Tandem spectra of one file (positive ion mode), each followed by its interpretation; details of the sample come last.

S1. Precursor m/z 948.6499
334.788:8 337.254:8[C24H33O+] 369.211:9[C16H33O9+] 412.288:16[C19H42NO8+] 413.292:12 430.296:27[C26H40NO4+] 431.304:22[C29H39N2O+] 435.689:9 441.187:9 447.224:8 448.304:28 449.307:11 466.318:100[C26H44NO6+] 467.321:42 483.302:9 484.347:10[C23H50NO9+] 488.297:47 504.268:9 564.695:9 642.323:9[C30H48N3O12+] 644.703:8 696.755:8 758.024:9 826.354:9 846.237:8 931.630:16[C52H87N2O12+ loss of NH3] 932.635:9 933.633:8
What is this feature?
Composition C52H90N3O12+; not identified further. This ion alone may not settle the call. RT = 5.0 min

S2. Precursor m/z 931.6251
121.927:7 137.086:5 140.977:4 215.147:6 229.201:5 272.258:5[C16H34NO2+] 291.885:5 321.255:6[C19H33N2O2+] 337.257:15[C17H37O6+] 338.257:5 374.373:5 381.301:6[C23H41O4+] 411.742:5 412.283:100[C26H38NO3+] 413.285:21 414.287:10 430.295:70[C26H40NO4+] 431.299:39[C23H43O7+] 448.307:68[C26H42NO5+] 449.307:19 450.315:7[C33H40N+] 452.270:5 463.281:5 466.316:87[C26H44NO6+] 467.319:35 468.329:8 488.301:6[C28H42NO6+] 505.296:5
Annotation?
Composition C52H87N2O12+; not identified further. RT = 5.0 min

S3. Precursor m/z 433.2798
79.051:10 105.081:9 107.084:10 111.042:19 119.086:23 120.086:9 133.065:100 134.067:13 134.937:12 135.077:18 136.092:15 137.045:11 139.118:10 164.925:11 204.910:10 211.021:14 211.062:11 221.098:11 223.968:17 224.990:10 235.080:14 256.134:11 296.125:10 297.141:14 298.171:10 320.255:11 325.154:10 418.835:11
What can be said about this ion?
Unassigned. RT = 5.8 min

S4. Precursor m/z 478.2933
93.073:15 95.083:19 97.099:14 109.105:10 111.114:12 119.088:15 125.093:12 135.120:11 147.120:18 148.122:11 153.074:10 162.947:10 165.165:12 167.148:10 193.155:10 231.150:11 263.236:20[C18H31O+] 275.172:10 279.197:11[C17H27O3+] 306.277:17 306.316:11[C21H40N+] 337.090:11 337.274:100[C21H37O3+] 337.311:19[C22H41O2+] 338.308:19 353.123:11 359.132:10 392.161:12
What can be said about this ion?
Level 3: LPE 18:2 | C23H44NO7P | [M+H]+. The chain is known only by its carbons and double bonds. RT = 6.4 min

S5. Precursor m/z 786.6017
98.986:7 104.103:7 184.030:6 184.074:100[C5H15NO4P+] 185.082:12[C12H11NO+•] 203.093:6 264.256:7 282.180:6 293.208:7 320.903:7 331.133:6 339.294:6 341.304:7[C21H41O3+] 380.793:7 388.336:6 418.307:8[C22H45NO4P+] 421.234:12 432.045:7 439.911:6 441.200:6 454.820:6 545.122:6 553.251:6 585.294:6 600.502:9 605.547:22[C39H73O4+] 723.098:9 786.591:15[C44H85NO8P+ (precursor)]
Identity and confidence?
phosphatidylcholine; PC 36:2; C44H84NO8P; [M+H]+. RT = 7.1 min

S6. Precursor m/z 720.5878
89.063:19 95.089:14 104.101:11 119.017:15 160.083:11 164.919:11 184.074:100[C5H15NO4P+] 185.074:27 204.083:11 221.128:12 264.271:23 265.255:13 310.141:11[C12H25NO6P+] 325.269:13 365.144:29 366.226:13 375.247:11 422.225:12 429.257:13 449.379:12 482.359:11[C24H53NO6P+] 505.140:11 572.225:13 577.517:31[C37H69O4+] 578.528:18[C33H73NO4P+] 585.271:12 622.443:17 625.522:14
Annotation?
Level 3: PC O-32:0 | C40H82NO7P | [M+H]+. RT = 7.2 min

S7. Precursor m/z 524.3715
46.911:15 86.094:15 90.020:14 93.073:12 139.113:13 159.081:10[C11H11O+] 164.091:11[C6H14NO4+] 177.051:12 178.993:12 184.072:100[C5H15NO4P+] 185.076:20 208.112:13[C15H14N+] 213.111:10[C11H17O4+] 227.192:18 228.176:10 249.183:12 254.279:12 301.143:40[C11H26O7P+] 302.152:10 319.195:10 328.276:14 335.140:10 339.285:10 341.307:18 355.296:12 437.258:11 467.367:14 485.305:13
What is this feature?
Composition C26H55NO7P+; not identified further. RT = 7.4 min

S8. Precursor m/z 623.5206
137.133:3 183.079:3 264.270:3 277.209:4 282.277:3 321.240:55[C18H34NaO3+] 322.244:12 323.219:9[C17H32NaO4+] 323.255:100[C18H36NaO3+] 324.221:3 324.258:25 325.186:2 327.229:3
Which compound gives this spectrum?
Composition C36H72NaO6+; not identified further. RT = 7.7 min

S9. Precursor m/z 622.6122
85.075:16 91.051:12 102.053:12 163.003:13 163.110:12 232.142:12 235.199:11 250.270:17 252.267:30[C17H34N+] 256.124:14 261.899:16 262.253:24[C18H32N+] 263.264:16 264.268:100[C18H34N+] 265.271:39 269.193:15 282.278:26[C18H36NO+] 284.133:12 286.278:11 295.151:11 297.303:12 301.137:13 310.274:12[C19H36NO2+] 339.291:13[C21H39O3+] 347.131:13 357.277:12 477.399:12 604.604:12[C40H78NO2+ loss of H2O]
Identity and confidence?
[M+H]+ of Cer 18:1;O2/22:0, C40H79NO3 (rule-based lipid annotation). RT = 9.2 min

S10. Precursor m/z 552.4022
93.071:8[C7H9+] 109.103:7 119.095:7 124.090:7 131.077:6 142.029:8 155.007:6 155.022:12[C6H5NO4+•] 169.089:6 173.119:8 190.112:6 215.133:7 216.060:9 228.233:7[C14H30NO+] 286.307:8 296.276:6 313.296:6 380.390:12[C25H50NO+] 381.389:16 393.393:7 411.383:100[C26H51O3+] 412.387:40 413.399:11[C26H53O3+] 443.407:6[C27H55O4+] 505.390:6 508.544:18 533.462:6 550.624:41
What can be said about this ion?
lysophosphatidylethanolamine; LPE 23:0; C28H58NO7P; [M+H]+. RT = 9.4 min

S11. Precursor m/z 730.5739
109.103:7 135.119:9 137.135:7 184.073:73[C5H15NO4P+] 190.112:8 245.226:8[C18H29+] 250.182:7 265.250:13 290.291:7 307.300:13[C21H39O+] 309.221:7[C22H29O+] 310.211:8 337.272:24[C21H37O3+] 338.273:18 339.288:100[C21H39O3+] 340.292:25 359.264:7 390.282:10 392.291:18[C20H43NO4P+] 393.289:7 462.293:8 494.573:9 495.567:7 554.512:16[C34H68NO4+] 568.565:9[C36H74NO3+] 589.558:18[C39H73O3+] 590.560:14[C35H77NO3P+] 591.533:16[C38H71O4+]
Annotation?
Composition C41H81NO7P+; not identified further. Likely class: Glycerophospholipids. RT = 10.4 min

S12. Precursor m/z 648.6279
92.059:10 123.162:12 155.013:13 248.183:12 250.254:13[C17H32N+] 251.076:12 251.250:11 252.265:13 262.251:86[C18H32N+] 263.260:15 264.268:100[C18H34N+] 265.272:18 266.276:10 280.114:13 282.167:13 282.278:37[C18H36NO+] 293.184:12 298.291:12 310.316:13 339.247:11 495.576:10 511.158:11 565.238:12 630.619:19[C42H80NO2+ loss of H2O] 645.450:12 645.550:11 646.594:12 646.633:33
What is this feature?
Fragments are those of a ceramide. Mass fits Cer 42:2;O2, C42H81NO3, as [M+H]+. Only the total of carbons and double bonds is known. RT = 10.6 min

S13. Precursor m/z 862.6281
86.094:4 184.073:17 256.267:7 264.268:60[C18H34N+] 264.319:5 265.270:17 282.279:13[C18H36NO+] 305.111:5 331.143:5 408.258:4 427.304:4 482.076:5 490.488:6 495.568:7 502.499:30[C34H64NO+] 503.491:6 504.514:6[C34H66NO+] 510.555:5 520.510:100[C34H66NO2+] 521.514:45 522.511:6 538.514:5 539.511:6 605.551:7 682.554:5 844.619:20[C46H86NO12+ loss of H2O] 844.886:5 845.614:11
Best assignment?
Level 3: C46H87NO13 | [M+H]+ | Hex2Cer 18:1;O2/16:0 or isomer. Double-bond positions are not determined. RT = 10.6 min

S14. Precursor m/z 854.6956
139.083:7 139.111:8[C9H15O+] 144.109:7 151.147:11 164.007:7 164.025:8 174.099:9 184.073:100[C5H15NO4P+] 185.080:9[C9H13O4+] 291.858:8 338.149:8 343.164:7[C17H28O5P+] 345.185:8 353.153:8 397.411:8 398.424:9 427.184:9 431.698:10 493.158:8 615.567:7[C41H75O3+] 674.360:9 681.279:8 685.603:8 794.373:9 794.596:13 838.725:7 852.679:12 854.687:13
Identity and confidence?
Level 3: PC O-42:3 | C50H96NO7P | [M+H]+. RT = 10.7 min

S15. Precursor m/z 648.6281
82.075:8 109.105:7 124.087:21 125.097:9[C8H13O+] 133.085:7 144.081:8[C10H10N+] 145.955:8 241.098:7 252.265:12 262.254:8[C18H32N+] 263.256:10 264.269:100[C18H34N+] 264.315:7 265.274:13 273.234:7 282.279:33[C18H36NO+] 286.325:9 324.145:8 343.324:7 350.246:7 373.254:7 587.457:9 630.612:9 632.632:8 632.650:14 633.633:8 646.534:10 646.625:10
What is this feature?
Level 3: Cer 18:1;O2/24:1 | C42H81NO3 | [M+H]+. Double-bond positions are not determined. RT = 11.1 min

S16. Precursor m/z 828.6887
97.026:7 119.995:7 163.151:7 169.193:8 184.074:100[C5H15NO4P+] 185.078:16 198.227:8 227.208:7 252.266:13 264.270:36 265.264:11 280.823:8 297.235:7 361.281:7 384.392:8 408.374:7 426.469:7 489.352:7 524.483:7 630.619:22[C42H80NO2+] 631.624:9 632.621:13 648.633:8 687.627:9[C45H83O4+] 689.632:22 810.676:7[C48H93NO6P+ loss of H2O] 811.686:11 828.679:9[C48H95NO7P+ (precursor)]
What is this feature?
[M+H]+ of PC O-40:2, C48H94NO7P (rule-based lipid annotation). Sum composition; the individual chains are not resolved. RT = 11.1 min

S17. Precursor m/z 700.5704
81.070:8[C6H9+] 97.100:12[C7H13+] 184.075:10 204.085:7[C8H14NO5+] 221.965:7 232.278:8 252.266:19 253.276:8 254.280:7 257.223:10 264.269:100[C18H34N+] 265.197:12 265.271:36 266.254:7 282.277:22 282.334:7 339.291:9 393.264:7 445.404:7 502.496:14[C34H64NO+] 503.504:7 520.511:33[C34H66NO2+] 521.515:11 561.522:10[C37H69O3+] 575.439:7 682.564:16[C40H76NO7+ loss of H2O] 683.564:18 698.639:10
Best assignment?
Head-group and chain ions give hexosylceramide: HexCer 18:1;O2/16:0, C40H77NO8, [M+H]+. RT = 11.1 min

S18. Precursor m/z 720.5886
86.096:15[C5H12N+] 99.075:17 103.078:12 125.002:14 133.085:14 184.073:100[C5H15NO4P+] 185.079:26 185.097:15[C13H13O+] 219.119:15 261.227:14 282.281:15 283.256:14 293.273:14 299.305:13 417.787:14 494.554:24 495.262:14 510.571:13 577.519:16[C37H69O4+] 578.525:17[C33H73NO4P+] 579.533:18[C37H71O4+] 597.461:14 606.552:14 620.615:13 663.451:20 696.739:13 718.816:36 720.590:15[C40H83NO7P+ (precursor)]
Annotation?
[M+H]+ of PC O-32:0, C40H82NO7P (rule-based lipid annotation). Only the total of carbons and double bonds is known. RT = 11.1 min

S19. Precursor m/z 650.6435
85.097:6 87.097:6 109.103:5 115.054:6[C9H7+] 235.169:5[C15H23O2+] 239.133:6 252.271:6 253.276:12 264.140:6 264.267:100[C18H34N+] 264.306:8 265.273:22 266.302:5 282.281:25 282.344:5 283.287:6 286.302:8 292.300:5[C20H38N+] 311.310:5 630.531:5 630.616:12 632.635:16[C42H82NO2+ loss of H2O] 633.635:7 647.451:6 647.630:14 648.474:11 648.609:9 648.739:10
Annotation?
Head-group and chain ions give ceramide: Cer 18:1;O2/24:0, C42H83NO3, [M+H]+. Double-bond positions are not determined. RT = 11.4 min

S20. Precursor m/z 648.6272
247.238:3 249.751:2 252.269:13[C17H34N+] 253.272:3 264.269:100[C18H34N+] 265.272:17 266.274:2 282.279:23[C18H36NO+] 283.278:5 292.302:3 604.601:2 616.598:3 630.613:6 631.613:4 646.623:6
Which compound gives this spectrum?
Head-group and chain ions give ceramide: Cer 18:1;O2/24:1, C42H81NO3, [M+H]+. Double-bond positions are not determined. RT = 12.6 min

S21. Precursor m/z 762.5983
57.079:9 93.069:6[C7H9+] 101.075:9 104.108:8[C5H14NO+] 111.117:7[C8H15+] 112.117:7 115.047:6 125.007:7 130.154:6 166.109:8 177.147:7 184.074:100[C5H15NO4P+] 185.075:10 186.083:10 258.286:6 312.259:7 337.272:8[C21H37O3+] 354.285:7 365.298:7 372.361:6[C26H46N+] 430.097:6 508.545:6[C34H70NO+] 597.485:7 623.498:10[C34H72O7P+] 661.611:6 759.676:7 760.578:7 762.606:11[C42H85NO8P+ (precursor)]
What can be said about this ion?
[M+H]+ of PC 34:0, C42H84NO8P (rule-based lipid annotation). RT = 12.8 min

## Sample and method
Source given for the study: Pseudomonas aeruginosa group
MS platform: maXis
Health: cystic fibrosis
Material: sputum culture in artificial CF medium
Setting: pH 5.5
Data set: WinCF pH Experiments
Accession: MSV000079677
